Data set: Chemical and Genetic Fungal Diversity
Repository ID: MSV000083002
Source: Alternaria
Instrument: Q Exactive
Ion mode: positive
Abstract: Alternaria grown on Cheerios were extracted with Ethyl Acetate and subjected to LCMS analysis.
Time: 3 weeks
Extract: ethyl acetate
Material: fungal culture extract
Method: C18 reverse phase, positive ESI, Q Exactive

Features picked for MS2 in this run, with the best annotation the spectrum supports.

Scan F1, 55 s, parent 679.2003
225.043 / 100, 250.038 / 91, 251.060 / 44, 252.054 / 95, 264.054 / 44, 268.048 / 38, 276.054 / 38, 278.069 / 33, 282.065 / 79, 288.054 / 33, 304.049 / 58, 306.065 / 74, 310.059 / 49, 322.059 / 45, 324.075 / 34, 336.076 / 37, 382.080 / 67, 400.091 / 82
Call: Unknown.

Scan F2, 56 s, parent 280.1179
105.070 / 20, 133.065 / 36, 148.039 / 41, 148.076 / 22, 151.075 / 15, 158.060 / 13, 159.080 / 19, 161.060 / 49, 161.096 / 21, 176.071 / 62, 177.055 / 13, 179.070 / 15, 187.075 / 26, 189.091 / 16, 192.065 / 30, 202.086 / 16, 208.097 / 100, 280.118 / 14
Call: Ion formula C14H18NO5+; adduct and structure open.
Assigned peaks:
m/z 105.070 C8H9+
m/z 133.065 C9H9O+
m/z 148.039 C8H6NO2+
m/z 148.076 C9H10NO+
m/z 151.075 C9H11O2+
m/z 158.060 C10H8NO+
m/z 159.080 C11H11O+
m/z 161.060 C10H9O2+
m/z 161.096 C11H13O+
m/z 176.071 C10H10NO2+
m/z 177.055 C10H9O3+
m/z 179.070 C10H11O3+
m/z 187.075 C12H11O2+ loss of C2H7NO3
m/z 189.091 C12H13O2+ loss of C2H5NO3
m/z 192.065 C10H10NO3+ loss of C4H8O2
m/z 202.086 C12H12NO2+ loss of C2H6O3
m/z 208.097 C11H14NO3+ loss of C3H4O2
m/z 280.118 C14H18NO5+ (precursor)
Chance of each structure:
C=C1C(O)C2(C(=O)N1OC)C(=CCC)C=CC(=O)C2O as [M+H]+ 0.32
CCC=C1C=CC(=O)C(O)C12C(=O)N(OC)C1(C)OC21 as [M+H]+ 0.08
CC=CC1C=CC(=O)C(O)C12C(=O)N(OC)C(C)(O)C2O as [M+H-H2O]+ 0.04
something else 0.56

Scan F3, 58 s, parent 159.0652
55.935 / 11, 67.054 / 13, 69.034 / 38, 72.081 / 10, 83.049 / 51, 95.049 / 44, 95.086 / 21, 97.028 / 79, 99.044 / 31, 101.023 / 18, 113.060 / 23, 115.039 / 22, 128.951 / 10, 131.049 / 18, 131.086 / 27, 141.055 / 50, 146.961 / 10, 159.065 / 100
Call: Ion formula C7H11O4+; adduct and structure open.
Assigned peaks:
m/z 67.054 C5H7+ loss of C2H4O4
m/z 69.034 C4H5O+ loss of C3H6O3
m/z 83.049 C5H7O+ loss of C2H4O3
m/z 95.049 C6H7O+ loss of CH2O2 + H2O
m/z 97.028 C5H5O2+ loss of C2H6O2
m/z 99.044 C5H7O2+ loss of C2H4O2
m/z 101.023 C4H5O3+ loss of C3H6O
m/z 113.060 C6H9O2+ loss of CH2O2
m/z 115.039 C5H7O3+ loss of C2H4O
m/z 141.055 C7H9O3+ loss of H2O
m/z 159.065 C7H11O4+ (precursor)

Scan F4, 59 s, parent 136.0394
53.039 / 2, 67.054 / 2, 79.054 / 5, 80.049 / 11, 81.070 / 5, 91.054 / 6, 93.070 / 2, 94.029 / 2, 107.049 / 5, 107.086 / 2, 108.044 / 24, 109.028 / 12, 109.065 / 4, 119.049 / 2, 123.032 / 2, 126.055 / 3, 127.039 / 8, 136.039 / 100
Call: Ion formula C7H6NO2+; adduct and structure open.
Assigned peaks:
m/z 53.039 C4H5+ loss of C3HNO2
m/z 80.049 C5H6N+ loss of C2O2
m/z 94.029 C5H4NO+ loss of C2H2O
m/z 108.044 C6H6NO+ loss of CO
m/z 109.028 C6H5O2+ loss of HCN
m/z 136.039 C7H6NO2+ (precursor)

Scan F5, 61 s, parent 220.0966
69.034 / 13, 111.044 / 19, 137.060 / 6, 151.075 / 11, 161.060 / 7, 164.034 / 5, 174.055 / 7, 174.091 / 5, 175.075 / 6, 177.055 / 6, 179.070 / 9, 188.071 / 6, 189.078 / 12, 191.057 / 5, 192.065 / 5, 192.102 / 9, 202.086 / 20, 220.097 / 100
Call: Ion formula C12H14NO3+; adduct and structure open.
Assigned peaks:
m/z 69.034 C4H5O+
m/z 111.044 C6H7O2+
m/z 137.060 C8H9O2+ loss of C4H5NO
m/z 151.075 C9H11O2+ loss of C3H3NO
m/z 161.060 C10H9O2+ loss of C2H5NO
m/z 164.034 C8H6NO3+ loss of C4H8
m/z 174.055 C10H8NO2+ loss of C2H6O
m/z 174.091 C11H12NO+ loss of CH2O2
m/z 175.075 C11H11O2+ loss of CH3NO
m/z 177.055 C10H9O3+ loss of C2H5N
m/z 179.070 C10H11O3+ loss of C2H3N
m/z 188.071 C11H10NO2+ loss of CH4O
m/z 189.078 C11H11NO2+•
m/z 191.057 C10H9NO3+•
m/z 192.065 C10H10NO3+ loss of C2H4
m/z 192.102 C11H14NO2+ loss of CO
m/z 202.086 C12H12NO2+ loss of H2O
m/z 220.097 C12H14NO3+ (precursor)

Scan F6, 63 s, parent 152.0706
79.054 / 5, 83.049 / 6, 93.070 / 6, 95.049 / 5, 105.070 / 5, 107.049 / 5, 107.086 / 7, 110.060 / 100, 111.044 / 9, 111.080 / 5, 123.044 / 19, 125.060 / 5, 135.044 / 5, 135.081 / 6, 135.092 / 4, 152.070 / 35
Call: Ion formula C8H10NO2+; adduct and structure open.
Assigned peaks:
m/z 79.054 C6H7+ loss of C2H3NO2
m/z 83.049 C5H7O+ loss of C3H3NO
m/z 93.070 C7H9+ loss of CHNO2
m/z 95.049 C6H7O+ loss of C2H3NO
m/z 107.049 C7H7O+ loss of CH3NO
m/z 110.060 C6H8NO+ loss of C2H2O
m/z 111.044 C6H7O2+ loss of C2H3N
m/z 123.044 C7H7O2+ loss of CH3N
m/z 125.060 C7H9O2+ loss of HCN
m/z 135.044 C8H7O2+ loss of NH3
m/z 152.070 C8H10NO2+ (precursor)

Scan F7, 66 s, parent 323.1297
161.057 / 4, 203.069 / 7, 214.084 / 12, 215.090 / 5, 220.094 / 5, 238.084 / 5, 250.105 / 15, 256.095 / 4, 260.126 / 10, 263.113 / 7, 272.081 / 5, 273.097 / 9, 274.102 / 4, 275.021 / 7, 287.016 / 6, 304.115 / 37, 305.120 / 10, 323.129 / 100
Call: Unassigned.

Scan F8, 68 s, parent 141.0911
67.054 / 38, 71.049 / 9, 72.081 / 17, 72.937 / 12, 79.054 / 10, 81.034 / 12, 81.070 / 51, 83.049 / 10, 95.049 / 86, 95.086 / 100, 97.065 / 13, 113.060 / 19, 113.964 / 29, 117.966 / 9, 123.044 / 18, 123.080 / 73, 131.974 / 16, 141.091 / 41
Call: Ion formula C8H13O2+; adduct and structure open.
Assigned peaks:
m/z 67.054 C5H7+ loss of C3H6O2
m/z 71.049 C4H7O+ loss of C4H6O
m/z 79.054 C6H7+ loss of C2H6O2
m/z 81.034 C5H5O+ loss of C3H8O
m/z 81.070 C6H9+ loss of C2H4O2
m/z 83.049 C5H7O+ loss of C3H6O
m/z 95.049 C6H7O+ loss of C2H6O
m/z 95.086 C7H11+ loss of CH2O2
m/z 97.065 C6H9O+ loss of C2H4O
m/z 113.060 C6H9O2+ loss of C2H4
m/z 123.080 C8H11O+ loss of H2O
m/z 141.091 C8H13O2+ (precursor)

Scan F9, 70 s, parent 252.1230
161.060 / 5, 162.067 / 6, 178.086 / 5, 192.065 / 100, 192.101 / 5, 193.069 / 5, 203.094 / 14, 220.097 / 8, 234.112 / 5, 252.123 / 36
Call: Ion formula C13H18NO4+; adduct and structure open.
Assigned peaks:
m/z 161.060 C10H9O2+ loss of C3H9NO2
m/z 178.086 C10H12NO2+ loss of C3H6O2
m/z 192.065 C10H10NO3+ loss of C3H8O
m/z 192.101 C11H14NO2+ loss of C2H4O2
m/z 203.094 C12H13NO2+•
m/z 220.097 C12H14NO3+ loss of CH4O
m/z 234.112 C13H16NO3+ loss of H2O
m/z 252.123 C13H18NO4+ (precursor)

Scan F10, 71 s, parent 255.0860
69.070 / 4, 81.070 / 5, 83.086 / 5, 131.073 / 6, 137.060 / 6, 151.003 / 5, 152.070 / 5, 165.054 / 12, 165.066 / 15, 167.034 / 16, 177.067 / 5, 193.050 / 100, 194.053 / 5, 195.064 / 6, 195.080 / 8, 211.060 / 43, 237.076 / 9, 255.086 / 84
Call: Likely formula C12H14O6 ([M+H]+, ion C12H15O6+).
Assigned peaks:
m/z 69.070 C5H9+
m/z 81.070 C6H9+
m/z 83.086 C6H11+
m/z 137.060 C8H9O2+
m/z 165.054 C9H9O3+ loss of C3H6O3
m/z 167.034 C8H7O4+ loss of C4H8O2
m/z 193.050 C10H9O4+ loss of C2H6O2
m/z 195.064 C10H11O4+ loss of C2H4O2
m/z 211.060 C10H11O5+ loss of C2H4O
m/z 237.076 C12H13O5+ loss of H2O
m/z 255.086 C12H15O6+ (precursor)

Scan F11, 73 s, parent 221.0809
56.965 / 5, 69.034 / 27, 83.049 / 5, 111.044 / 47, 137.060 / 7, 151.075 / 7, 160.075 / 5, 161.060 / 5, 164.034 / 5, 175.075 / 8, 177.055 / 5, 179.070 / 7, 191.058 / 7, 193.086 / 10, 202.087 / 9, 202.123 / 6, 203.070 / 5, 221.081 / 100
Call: Ion formula C12H13O4+; adduct and structure open.
Assigned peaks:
m/z 69.034 C4H5O+
m/z 83.049 C5H7O+
m/z 111.044 C6H7O2+
m/z 137.060 C8H9O2+ loss of C4H4O2
m/z 151.075 C9H11O2+ loss of C3H2O2
m/z 161.060 C10H9O2+ loss of C2H4O2
m/z 175.075 C11H11O2+ loss of CH2O2
m/z 177.055 C10H9O3+ loss of C2H4O
m/z 179.070 C10H11O3+ loss of C2H2O
m/z 193.086 C11H13O3+ loss of CO
m/z 203.070 C12H11O3+ loss of H2O
m/z 221.081 C12H13O4+ (precursor)

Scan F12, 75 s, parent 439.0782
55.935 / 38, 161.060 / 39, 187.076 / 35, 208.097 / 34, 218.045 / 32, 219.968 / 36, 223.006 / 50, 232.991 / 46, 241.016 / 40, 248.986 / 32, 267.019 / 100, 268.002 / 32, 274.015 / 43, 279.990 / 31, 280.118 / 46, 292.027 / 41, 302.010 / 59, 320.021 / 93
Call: Not annotated.

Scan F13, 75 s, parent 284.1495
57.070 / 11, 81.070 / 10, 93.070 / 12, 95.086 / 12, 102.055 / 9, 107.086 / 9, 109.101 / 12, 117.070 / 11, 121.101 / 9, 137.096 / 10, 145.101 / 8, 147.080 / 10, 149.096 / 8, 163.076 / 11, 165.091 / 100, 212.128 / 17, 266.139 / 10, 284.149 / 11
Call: Ion formula C14H22NO5+; adduct and structure open.
Assigned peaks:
m/z 57.070 C4H9+
m/z 81.070 C6H9+
m/z 93.070 C7H9+
m/z 95.086 C7H11+
m/z 102.055 C4H8NO2+
m/z 107.086 C8H11+
m/z 109.101 C8H13+
m/z 117.070 C9H9+
m/z 137.096 C9H13O+
m/z 145.101 C11H13+
m/z 147.080 C10H11O+
m/z 149.096 C10H13O+
m/z 163.076 C10H11O2+
m/z 165.091 C10H13O2+
m/z 212.128 C11H18NO3+ loss of C3H4O2
m/z 266.139 C14H20NO4+ loss of H2O
m/z 284.149 C14H22NO5+ (precursor)

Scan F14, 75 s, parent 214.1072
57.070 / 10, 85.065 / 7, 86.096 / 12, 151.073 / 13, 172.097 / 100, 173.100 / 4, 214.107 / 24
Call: Ion formula C10H16NO4+; adduct and structure open.
Assigned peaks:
m/z 57.070 C4H9+
m/z 85.065 C5H9O+
m/z 86.096 C5H12N+
m/z 172.097 C8H14NO3+ loss of C2H2O
m/z 214.107 C10H16NO4+ (precursor)

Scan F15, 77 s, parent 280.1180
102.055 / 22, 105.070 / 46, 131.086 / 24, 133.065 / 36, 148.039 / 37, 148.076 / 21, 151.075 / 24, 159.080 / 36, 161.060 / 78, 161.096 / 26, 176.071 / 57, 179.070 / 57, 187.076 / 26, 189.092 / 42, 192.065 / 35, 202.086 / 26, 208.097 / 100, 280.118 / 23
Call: Ion formula C14H18NO5+; adduct and structure open.
Assigned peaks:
m/z 102.055 C4H8NO2+
m/z 105.070 C8H9+
m/z 131.086 C10H11+
m/z 133.065 C9H9O+
m/z 148.039 C8H6NO2+
m/z 148.076 C9H10NO+
m/z 151.075 C9H11O2+
m/z 159.080 C11H11O+
m/z 161.060 C10H9O2+
m/z 161.096 C11H13O+
m/z 176.071 C10H10NO2+
m/z 179.070 C10H11O3+
m/z 187.076 C12H11O2+ loss of C2H7NO3
m/z 189.092 C12H13O2+ loss of C2H5NO3
m/z 192.065 C10H10NO3+ loss of C4H8O2
m/z 202.086 C12H12NO2+ loss of C2H6O3
m/z 208.097 C11H14NO3+ loss of C3H4O2
m/z 280.118 C14H18NO5+ (precursor)

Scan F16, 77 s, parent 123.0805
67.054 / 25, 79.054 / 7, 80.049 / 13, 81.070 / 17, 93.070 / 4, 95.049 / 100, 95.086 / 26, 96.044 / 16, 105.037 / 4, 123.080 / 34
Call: Ion formula C8H11O+; adduct and structure open. May be an in-source fragment.
Assigned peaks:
m/z 67.054 C5H7+ loss of C3H4O
m/z 79.054 C6H7+ loss of C2H4O
m/z 81.070 C6H9+ loss of C2H2O
m/z 93.070 C7H9+ loss of CH2O
m/z 95.049 C6H7O+ loss of C2H4
m/z 95.086 C7H11+ loss of CO
m/z 123.080 C8H11O+ (precursor)

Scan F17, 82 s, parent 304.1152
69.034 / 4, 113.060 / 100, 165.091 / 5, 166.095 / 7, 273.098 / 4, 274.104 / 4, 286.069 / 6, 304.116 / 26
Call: Likely formula C14H19NO5 ([M+Na]+, ion C14H19NNaO5+).
Assigned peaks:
m/z 69.034 C4H5O+
m/z 113.060 C6H9O2+
m/z 165.091 C10H13O2+
m/z 304.116 C14H19NNaO5+ (precursor)

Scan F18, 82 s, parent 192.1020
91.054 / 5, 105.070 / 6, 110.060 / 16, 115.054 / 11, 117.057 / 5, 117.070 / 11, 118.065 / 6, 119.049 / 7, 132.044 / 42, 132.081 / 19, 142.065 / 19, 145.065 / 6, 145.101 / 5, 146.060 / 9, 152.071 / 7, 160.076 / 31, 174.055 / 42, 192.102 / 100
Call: Ion formula C11H14NO2+; adduct and structure open.
Assigned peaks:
m/z 91.054 C7H7+
m/z 105.070 C8H9+ loss of C3H5NO2
m/z 110.060 C6H8NO+ loss of C5H6O
m/z 115.054 C9H7+ loss of C2H7NO2
m/z 117.057 C8H7N+•
m/z 117.070 C9H9+ loss of C2H5NO2
m/z 118.065 C8H8N+ loss of C3H6O2
m/z 119.049 C8H7O+ loss of C3H7NO
m/z 132.044 C8H6NO+ loss of C3H8O
m/z 132.081 C9H10N+ loss of C2H4O2
m/z 142.065 C10H8N+ loss of CH6O2
m/z 145.065 C10H9O+ loss of CH5NO
m/z 146.060 C9H8NO+ loss of C2H6O
m/z 152.071 C8H10NO2+ loss of C3H4
m/z 160.076 C10H10NO+ loss of CH4O
m/z 192.102 C11H14NO2+ (precursor)

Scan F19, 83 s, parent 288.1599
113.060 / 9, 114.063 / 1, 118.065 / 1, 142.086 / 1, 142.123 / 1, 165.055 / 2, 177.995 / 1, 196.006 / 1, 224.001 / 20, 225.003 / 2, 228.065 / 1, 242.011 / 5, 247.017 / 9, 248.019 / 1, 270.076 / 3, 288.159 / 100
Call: No annotation.

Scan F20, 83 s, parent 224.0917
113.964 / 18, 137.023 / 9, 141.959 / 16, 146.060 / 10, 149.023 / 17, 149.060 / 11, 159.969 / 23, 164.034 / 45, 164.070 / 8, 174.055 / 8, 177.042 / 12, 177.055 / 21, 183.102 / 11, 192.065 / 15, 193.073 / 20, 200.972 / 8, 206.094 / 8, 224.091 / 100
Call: Ion formula C11H14NO4+; adduct and structure open.
Assigned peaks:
m/z 137.023 C7H5O3+ loss of C4H9NO
m/z 146.060 C9H8NO+ loss of C2H6O3
m/z 149.023 C8H5O3+ loss of C3H9NO
m/z 149.060 C9H9O2+ loss of C2H5NO2
m/z 164.034 C8H6NO3+ loss of C3H8O
m/z 164.070 C9H10NO2+ loss of C2H4O2
m/z 174.055 C10H8NO2+ loss of CH6O2
m/z 177.042 C9H7NO3+•
m/z 177.055 C10H9O3+ loss of CH5NO
m/z 192.065 C10H10NO3+ loss of CH4O
m/z 193.073 C10H11NO3+•
m/z 224.091 C11H14NO4+ (precursor)

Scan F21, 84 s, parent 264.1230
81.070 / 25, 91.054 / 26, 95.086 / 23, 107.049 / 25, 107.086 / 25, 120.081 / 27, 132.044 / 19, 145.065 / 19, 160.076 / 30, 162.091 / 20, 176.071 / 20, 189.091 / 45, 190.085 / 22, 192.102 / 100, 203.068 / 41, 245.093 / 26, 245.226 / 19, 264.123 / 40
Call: Ion formula C14H18NO4+; adduct and structure open.
Assigned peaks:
m/z 81.070 C6H9+
m/z 91.054 C7H7+
m/z 95.086 C7H11+
m/z 107.049 C7H7O+
m/z 107.086 C8H11+
m/z 120.081 C8H10N+
m/z 132.044 C8H6NO+
m/z 145.065 C10H9O+
m/z 160.076 C10H10NO+
m/z 162.091 C10H12NO+
m/z 176.071 C10H10NO2+ loss of C4H8O2
m/z 189.091 C12H13O2+ loss of C2H5NO2
m/z 190.085 C11H12NO2+ loss of C3H6O2
m/z 192.102 C11H14NO2+ loss of C3H4O2
m/z 264.123 C14H18NO4+ (precursor)

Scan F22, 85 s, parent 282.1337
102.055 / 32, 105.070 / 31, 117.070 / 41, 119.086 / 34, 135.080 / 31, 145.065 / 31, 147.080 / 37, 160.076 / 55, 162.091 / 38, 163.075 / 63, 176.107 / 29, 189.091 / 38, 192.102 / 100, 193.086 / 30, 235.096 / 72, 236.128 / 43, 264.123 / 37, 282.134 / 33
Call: Ion formula C14H20NO5+; adduct and structure open.
Assigned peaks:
m/z 102.055 C4H8NO2+
m/z 105.070 C8H9+
m/z 117.070 C9H9+
m/z 119.086 C9H11+
m/z 135.080 C9H11O+
m/z 145.065 C10H9O+
m/z 147.080 C10H11O+
m/z 160.076 C10H10NO+
m/z 162.091 C10H12NO+
m/z 163.075 C10H11O2+
m/z 176.107 C11H14NO+
m/z 189.091 C12H13O2+ loss of C2H7NO3
m/z 192.102 C11H14NO2+ loss of C3H6O3
m/z 193.086 C11H13O3+ loss of C3H7NO2
m/z 235.096 C13H15O4+ loss of CH5NO
m/z 236.128 C13H18NO3+ loss of CH2O2
m/z 264.123 C14H18NO4+ loss of H2O
m/z 282.134 C14H20NO5+ (precursor)

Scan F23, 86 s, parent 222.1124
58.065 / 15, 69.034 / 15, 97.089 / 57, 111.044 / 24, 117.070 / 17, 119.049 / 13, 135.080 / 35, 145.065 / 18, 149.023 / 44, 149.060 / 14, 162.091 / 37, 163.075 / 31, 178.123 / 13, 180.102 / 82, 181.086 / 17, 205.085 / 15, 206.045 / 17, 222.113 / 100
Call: Ion formula C12H16NO3+; adduct and structure open.
Assigned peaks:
m/z 58.065 C3H8N+
m/z 69.034 C4H5O+
m/z 111.044 C6H7O2+
m/z 117.070 C9H9+
m/z 119.049 C8H7O+
m/z 135.080 C9H11O+ loss of C3H5NO2
m/z 145.065 C10H9O+ loss of C2H7NO2
m/z 149.023 C8H5O3+ loss of C4H11N
m/z 149.060 C9H9O2+ loss of C3H7NO
m/z 162.091 C10H12NO+ loss of C2H4O2
m/z 163.075 C10H11O2+ loss of C2H5NO
m/z 178.123 C11H16NO+ loss of CO2
m/z 180.102 C10H14NO2+ loss of C2H2O
m/z 181.086 C10H13O3+ loss of C2H3N
m/z 205.085 C12H13O3+ loss of NH3
m/z 222.113 C12H16NO3+ (precursor)

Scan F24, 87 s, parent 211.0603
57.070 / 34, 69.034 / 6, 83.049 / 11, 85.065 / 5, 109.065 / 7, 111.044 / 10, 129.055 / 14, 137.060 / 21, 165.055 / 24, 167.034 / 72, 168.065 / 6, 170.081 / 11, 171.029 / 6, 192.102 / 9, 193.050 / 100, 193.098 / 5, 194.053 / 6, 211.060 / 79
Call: Ion formula C10H11O5+; adduct and structure open.
Assigned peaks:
m/z 69.034 C4H5O+
m/z 83.049 C5H7O+
m/z 109.065 C7H9O+
m/z 111.044 C6H7O2+
m/z 129.055 C6H9O3+ loss of C4H2O2
m/z 137.060 C8H9O2+ loss of C2H2O3
m/z 165.055 C9H9O3+ loss of CH2O2
m/z 167.034 C8H7O4+ loss of C2H4O
m/z 171.029 C7H7O5+ loss of C3H4
m/z 193.050 C10H9O4+ loss of H2O
m/z 211.060 C10H11O5+ (precursor)

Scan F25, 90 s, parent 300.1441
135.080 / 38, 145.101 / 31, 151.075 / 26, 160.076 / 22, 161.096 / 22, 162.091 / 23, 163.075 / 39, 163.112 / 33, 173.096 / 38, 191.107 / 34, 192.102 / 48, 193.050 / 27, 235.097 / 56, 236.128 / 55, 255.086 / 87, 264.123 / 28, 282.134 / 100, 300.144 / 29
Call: Likely formula C14H21NO6 ([M+H]+, ion C14H22NO6+).
Assigned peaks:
m/z 135.080 C9H11O+
m/z 145.101 C11H13+
m/z 151.075 C9H11O2+
m/z 160.076 C10H10NO+
m/z 161.096 C11H13O+
m/z 162.091 C10H12NO+
m/z 163.075 C10H11O2+
m/z 163.112 C11H15O+
m/z 173.096 C12H13O+
m/z 191.107 C12H15O2+
m/z 192.102 C11H14NO2+
m/z 235.097 C13H15O4+ loss of CH7NO2
m/z 236.128 C13H18NO3+ loss of CH2O2 + H2O
m/z 255.086 C12H15O6+ loss of C2H7N
m/z 264.123 C14H18NO4+ loss of 2 H2O
m/z 282.134 C14H20NO5+ loss of H2O
m/z 300.144 C14H22NO6+ (precursor)

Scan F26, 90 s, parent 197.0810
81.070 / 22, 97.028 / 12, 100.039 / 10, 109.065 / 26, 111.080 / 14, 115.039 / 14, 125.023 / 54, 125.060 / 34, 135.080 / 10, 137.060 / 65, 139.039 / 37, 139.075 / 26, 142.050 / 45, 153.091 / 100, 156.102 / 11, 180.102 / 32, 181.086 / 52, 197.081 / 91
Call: Ion formula C10H13O4+; adduct and structure open.
Assigned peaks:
m/z 81.070 C6H9+
m/z 97.028 C5H5O2+
m/z 109.065 C7H9O+ loss of C3H4O3
m/z 111.080 C7H11O+ loss of C3H2O3
m/z 115.039 C5H7O3+ loss of C5H6O
m/z 125.023 C6H5O3+ loss of C4H8O
m/z 125.060 C7H9O2+ loss of C3H4O2
m/z 135.080 C9H11O+ loss of CH2O3
m/z 137.060 C8H9O2+ loss of C2H4O2
m/z 139.039 C7H7O3+ loss of C3H6O
m/z 139.075 C8H11O2+ loss of C2H2O2
m/z 153.091 C9H13O2+ loss of CO2
m/z 197.081 C10H13O4+ (precursor)

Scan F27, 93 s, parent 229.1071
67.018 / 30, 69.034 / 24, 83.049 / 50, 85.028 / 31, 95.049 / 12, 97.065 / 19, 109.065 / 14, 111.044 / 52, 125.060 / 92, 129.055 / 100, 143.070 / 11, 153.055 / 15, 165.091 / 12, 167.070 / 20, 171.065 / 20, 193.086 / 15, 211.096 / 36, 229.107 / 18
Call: Ion formula C11H17O5+; adduct and structure open.
Assigned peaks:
m/z 67.018 C4H3O+
m/z 69.034 C4H5O+
m/z 83.049 C5H7O+
m/z 85.028 C4H5O2+
m/z 95.049 C6H7O+
m/z 97.065 C6H9O+
m/z 109.065 C7H9O+
m/z 111.044 C6H7O2+
m/z 125.060 C7H9O2+
m/z 129.055 C6H9O3+
m/z 143.070 C7H11O3+ loss of C4H6O2
m/z 153.055 C8H9O3+ loss of C3H8O2
m/z 165.091 C10H13O2+ loss of CH2O2 + H2O
m/z 167.070 C9H11O3+ loss of C2H6O2
m/z 171.065 C8H11O4+ loss of C3H6O
m/z 193.086 C11H13O3+ loss of 2 H2O
m/z 211.096 C11H15O4+ loss of H2O
m/z 229.107 C11H17O5+ (precursor)

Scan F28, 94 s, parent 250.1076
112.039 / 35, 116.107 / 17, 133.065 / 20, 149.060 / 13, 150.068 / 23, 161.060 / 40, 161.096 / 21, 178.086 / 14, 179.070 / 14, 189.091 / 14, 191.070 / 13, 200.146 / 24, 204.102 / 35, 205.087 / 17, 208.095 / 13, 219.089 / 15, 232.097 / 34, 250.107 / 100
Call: Ion formula C13H16NO4+; adduct and structure open.
Assigned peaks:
m/z 112.039 C5H6NO2+
m/z 133.065 C9H9O+
m/z 149.060 C9H9O2+
m/z 150.068 C9H10O2+•
m/z 161.060 C10H9O2+ loss of C3H7NO2
m/z 161.096 C11H13O+ loss of C2H3NO3
m/z 178.086 C10H12NO2+ loss of C3H4O2
m/z 179.070 C10H11O3+ loss of C3H5NO
m/z 189.091 C12H13O2+ loss of CH3NO2
m/z 191.070 C11H11O3+ loss of C2H5NO
m/z 204.102 C12H14NO2+ loss of CH2O2
m/z 205.087 C12H13O3+ loss of CH3NO
m/z 219.089 C12H13NO3+•
m/z 232.097 C13H14NO3+ loss of H2O
m/z 250.107 C13H16NO4+ (precursor)

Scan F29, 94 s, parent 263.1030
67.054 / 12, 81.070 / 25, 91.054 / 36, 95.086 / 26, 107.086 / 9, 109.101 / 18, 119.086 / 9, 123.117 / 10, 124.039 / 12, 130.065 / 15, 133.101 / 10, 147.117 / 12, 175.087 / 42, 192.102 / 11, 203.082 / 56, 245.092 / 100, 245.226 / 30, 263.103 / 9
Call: Likely formula C13H14N2O4 ([M+H]+, ion C13H15N2O4+).
Assigned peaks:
m/z 67.054 C5H7+
m/z 81.070 C6H9+
m/z 91.054 C7H7+
m/z 95.086 C7H11+
m/z 107.086 C8H11+
m/z 119.086 C9H11+
m/z 124.039 C6H6NO2+
m/z 130.065 C9H8N+
m/z 133.101 C10H13+
m/z 147.117 C11H15+
m/z 175.087 C10H11N2O+ loss of C3H4O3
m/z 192.102 C11H14NO2+ loss of C2HNO2
m/z 203.082 C11H11N2O2+ loss of C2H4O2
m/z 245.092 C13H13N2O3+ loss of H2O
m/z 263.103 C13H15N2O4+ (precursor)
Chance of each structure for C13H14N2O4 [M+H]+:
O=C(O)CC1NC(=O)C(Cc2ccccc2)NC1=O 0.46
something else 0.54
